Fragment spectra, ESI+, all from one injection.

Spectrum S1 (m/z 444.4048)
> 50 %:
185.117 [C10H17O3+], 203.128 [C10H19O4+]
15–50 %:
139.112 [C9H15O+]
4–15 %:
57.070 [C4H9+], 71.085 [C5H11+], 121.101 [C9H13+]
Composition C26H54NO4+; not identified further. Estimated probability 1.00. Retention time: 50.5 min.

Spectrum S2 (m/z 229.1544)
> 50 %:
100.075 [C5H10NO+]
4–15 %:
55.054 [C4H7+], 57.070 [C4H9+], 69.070 [C5H9+], 88.075 [C4H10NO+], 95.085 [C7H11+], 105.033 [C7H5O+], 108.044 [C6H6NO+], 114.091 [C6H12NO+], 115.075 [C6H11O2+], 151.038, 229.154 [C11H21N2O3+ (precursor)]
≤ 4 %:
111.044
Tentative composition C11H21N2O3+. Estimated probability 0.81. Retention time: 50.4 min.

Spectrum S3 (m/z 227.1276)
> 50 %:
55.054 [C4H7+]
15–50 %:
73.028 [C3H5O2+], 83.085 [C6H11+]
4–15 %:
55.018 [C3H3O+]
≤ 4 %:
69.070
Ion C12H19O4+, likely [M+H]+ of C12H18O4; structure open. Estimated probability 0.99. Retention time: 50.5 min.
Candidates for C12H18O4 [M+H]+, with the chance of each: 1,6-Bis(acryloyloxy)hexane, C=CC(=O)OCCCCCCOC(=O)C=C 0.49 | (3-methyl-5-prop-2-enoyloxypentyl) prop-2-enoate, C=CC(=O)OCCC(C)CCOC(=O)C=C 0.07 | 2-prop-2-enoyloxyhexyl prop-2-enoate, C=CC(=O)OCC(CCCC)OC(=O)C=C 0.04 | 5-prop-2-enoyloxyhexyl prop-2-enoate, C=CC(=O)OCCCCC(C)OC(=O)C=C 0.04 | not listed 0.36

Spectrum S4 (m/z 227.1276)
> 50 %:
55.054 [C4H7+], 83.085 [C6H11+]
15–50 %:
73.028 [C3H5O2+]
4–15 %:
55.018 [C3H3O+]
Ion C12H19O4+, likely [M+H]+ of C12H18O4; structure open. Estimated probability 0.99. Retention time: 50.3 min.
Candidates for C12H18O4 [M+H]+, with the chance of each: 1,6-Bis(acryloyloxy)hexane, C=CC(=O)OCCCCCCOC(=O)C=C 0.49 | (3-methyl-5-prop-2-enoyloxypentyl) prop-2-enoate, C=CC(=O)OCCC(C)CCOC(=O)C=C 0.07 | 2-prop-2-enoyloxyhexyl prop-2-enoate, C=CC(=O)OCC(CCCC)OC(=O)C=C 0.04 | 5-prop-2-enoyloxyhexyl prop-2-enoate, C=CC(=O)OCCCCC(C)OC(=O)C=C 0.04 | not listed 0.36

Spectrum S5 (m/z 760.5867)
> 50 %:
184.073 [C5H15NO4P+]
15–50 %:
185.076
4–15 %:
186.076, 294.351, 650.981
[M+H]+ of PC 34:1, C42H82NO8P (rule-based lipid annotation). Retention time: 50.6 min.

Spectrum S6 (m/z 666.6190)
> 50 %:
369.352
15–50 %:
161.132 [C12H17+]
4–15 %:
95.920, 135.117 [C10H15+], 147.116 [C11H15+], 175.147 [C13H19+]
CE 18:2, C45H76O2, [M+NH4]+; cholesteryl ester by its class-specific fragments. Retention time: 50.3 min.

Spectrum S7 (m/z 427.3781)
> 50 %:
203.128 [C10H19O4+], 204.131
15–50 %:
139.112 [C9H15O+]
4–15 %:
57.070 [C4H9+], 71.085 [C5H11+], 121.101 [C9H13+], 122.104, 140.115
≤ 4 %:
72.089, 81.070, 185.117
Ion C26H51O4+, likely [M+H]+ of C26H50O4; structure open. Estimated probability 0.99. Retention time: 50.4 min.
Candidates for C26H50O4 [M+H]+, with the chance of each: bis (2ethylhexyl) sebacate, CCCCC(CC)COC(=O)CCCCCCCCC(=O)OCC(CC)CCCC 0.30 | Dioctyl sebacate, CCCCCCCCOC(=O)CCCCCCCCC(=O)OCCCCCCCC 0.18 | bis(6-methylheptyl) decanedioate, CC(C)CCCCCOC(=O)CCCCCCCCC(=O)OCCCCCC(C)C 0.05 | bis(2-ethylhexyl) 2-ethyloctanedioate, CCCCC(CC)COC(=O)CCCCCC(CC)C(=O)OCC(CC)CCCC 0.04 | not listed 0.43

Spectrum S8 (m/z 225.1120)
> 50 %:
55.018 [C3H3O+], 105.033 [C7H5O+]
15–50 %:
79.054 [C6H7+], 81.070 [C6H9+]
4–15 %:
57.070 [C4H9+], 68.997 [C3HO2+], 97.101 [C7H13+], 102.127, 147.044 [C9H7O2+]
≤ 4 %:
55.054, 67.054, 95.049, 173.809
Ion C12H17O4+, likely [M+H]+ of C12H16O4; structure open. Estimated probability 0.92. Retention time: 50.5 min.
Candidates for C12H16O4 [M+H]+, with the chance of each: (2-prop-2-enoyloxycyclohexyl) prop-2-enoate, C=CC(=O)OC1CCCCC1OC(=O)C=C 0.10 | (4-prop-2-enoyloxycyclohexyl) prop-2-enoate, C=CC(=O)OC1CCC(OC(=O)C=C)CC1 0.08 | (3-prop-2-enoyloxycyclohexyl) prop-2-enoate, C=CC(=O)OC1CCCC(OC(=O)C=C)C1 0.03 | not listed 0.79

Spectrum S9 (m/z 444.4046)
> 50 %:
185.116 [C10H17O3+], 203.127 [C10H19O4+]
15–50 %:
139.111 [C9H15O+]
4–15 %:
57.070 [C4H9+], 71.085 [C5H11+], 121.100 [C9H13+]
Ion C26H54NO4+, likely [M+NH4]+ of C26H50O4; structure open. Likely class: Fatty Acyls. Estimated probability 0.96. Retention time: 50.3 min.
Candidates for C26H50O4 [M+NH4]+, with the chance of each: bis (2ethylhexyl) sebacate, CCCCC(CC)COC(=O)CCCCCCCCC(=O)OCC(CC)CCCC 0.22 | Dioctyl sebacate, CCCCCCCCOC(=O)CCCCCCCCC(=O)OCCCCCCCC 0.08 | not listed 0.70

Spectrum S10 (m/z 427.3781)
> 50 %:
203.128 [C10H19O4+], 204.131
15–50 %:
139.111 [C9H15O+]
4–15 %:
57.070 [C4H9+], 71.085 [C5H11+], 81.070 [C6H9+], 121.101 [C9H13+], 122.104, 140.115
≤ 4 %:
74.097, 203.105, 203.150
Ion C26H51O4+, likely [M+H]+ of C26H50O4; structure open. Estimated probability 0.99. Retention time: 50.6 min.
Candidates for C26H50O4 [M+H]+, with the chance of each: bis (2ethylhexyl) sebacate, CCCCC(CC)COC(=O)CCCCCCCCC(=O)OCC(CC)CCCC 0.30 | Dioctyl sebacate, CCCCCCCCOC(=O)CCCCCCCCC(=O)OCCCCCCCC 0.18 | bis(6-methylheptyl) decanedioate, CC(C)CCCCCOC(=O)CCCCCCCCC(=O)OCCCCCC(C)C 0.05 | bis(2-ethylhexyl) 2-ethyloctanedioate, CCCCC(CC)COC(=O)CCCCCC(CC)C(=O)OCC(CC)CCCC 0.04 | not listed 0.43

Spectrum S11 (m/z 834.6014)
> 50 %:
184.073 [C5H15NO4P+]
4–15 %:
91.863, 110.051, 213.189, 335.918, 446.939
phosphatidylcholine; PC 40:6; C48H84NO8P; [M+H]+. Retention time: 50.5 min.

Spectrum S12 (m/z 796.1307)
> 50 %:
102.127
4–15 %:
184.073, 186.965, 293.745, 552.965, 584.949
Unassigned. Retention time: 50.6 min.

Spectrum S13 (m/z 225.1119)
> 50 %:
55.018 [C3H3O+], 105.033 [C7H5O+]
15–50 %:
81.070 [C6H9+]
4–15 %:
57.070 [C4H9+], 68.997 [C3HO2+], 79.054 [C6H7+], 102.127, 147.043 [C9H7O2+]
Ion C12H17O4+, likely [M+H]+ of C12H16O4; structure open. Estimated probability 0.93. Retention time: 50.3 min.
Candidates for C12H16O4 [M+H]+, with the chance of each: (2-prop-2-enoyloxycyclohexyl) prop-2-enoate, C=CC(=O)OC1CCCCC1OC(=O)C=C 0.10 | (4-prop-2-enoyloxycyclohexyl) prop-2-enoate, C=CC(=O)OC1CCC(OC(=O)C=C)CC1 0.08 | (3-prop-2-enoyloxycyclohexyl) prop-2-enoate, C=CC(=O)OC1CCCC(OC(=O)C=C)C1 0.03 | not listed 0.79

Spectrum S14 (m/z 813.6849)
> 50 %:
184.073 [C5H15NO4P+]
4–15 %:
185.077
≤ 4 %:
86.096, 87.008, 430.052, 445.427
sphingomyelin; SM 42:2;O2; C47H93N2O6P; [M+H]+. Retention time: 50.2 min.

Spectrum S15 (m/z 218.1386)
> 50 %:
100.075 [C5H10NO+]
15–50 %:
111.044 [C6H7O2+], 112.047, 156.074
4–15 %:
45.033 [C2H5O+], 55.054 [C4H7+], 83.049 [C5H7O+], 84.052, 101.059 [C5H9O2+], 125.132 [C9H17+]
Composition C10H20NO4+; not identified further. Estimated probability 1.00. Retention time: 50.6 min.

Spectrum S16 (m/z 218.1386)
> 50 %:
100.075 [C5H10NO+]
4–15 %:
45.034 [C2H5O+], 55.054 [C4H7+], 84.053, 111.044 [C6H7O2+], 112.047, 156.073, 174.085
Composition C10H20NO4+; not identified further. Estimated probability 1.00. Retention time: 50.4 min.

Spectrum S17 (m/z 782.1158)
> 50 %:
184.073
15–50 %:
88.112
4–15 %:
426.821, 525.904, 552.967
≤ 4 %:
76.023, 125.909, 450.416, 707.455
Unknown. Retention time: 50.4 min.

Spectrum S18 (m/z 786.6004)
> 50 %:
184.073 [C5H15NO4P+]
4–15 %:
185.077
PC 36:2, C44H84NO8P, [M+H]+; phosphatidylcholine by its class-specific fragments. Retention time: 50.5 min.

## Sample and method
Source: Homo sapiens
Mass spectrometer: Orbitrap Eclipse
Study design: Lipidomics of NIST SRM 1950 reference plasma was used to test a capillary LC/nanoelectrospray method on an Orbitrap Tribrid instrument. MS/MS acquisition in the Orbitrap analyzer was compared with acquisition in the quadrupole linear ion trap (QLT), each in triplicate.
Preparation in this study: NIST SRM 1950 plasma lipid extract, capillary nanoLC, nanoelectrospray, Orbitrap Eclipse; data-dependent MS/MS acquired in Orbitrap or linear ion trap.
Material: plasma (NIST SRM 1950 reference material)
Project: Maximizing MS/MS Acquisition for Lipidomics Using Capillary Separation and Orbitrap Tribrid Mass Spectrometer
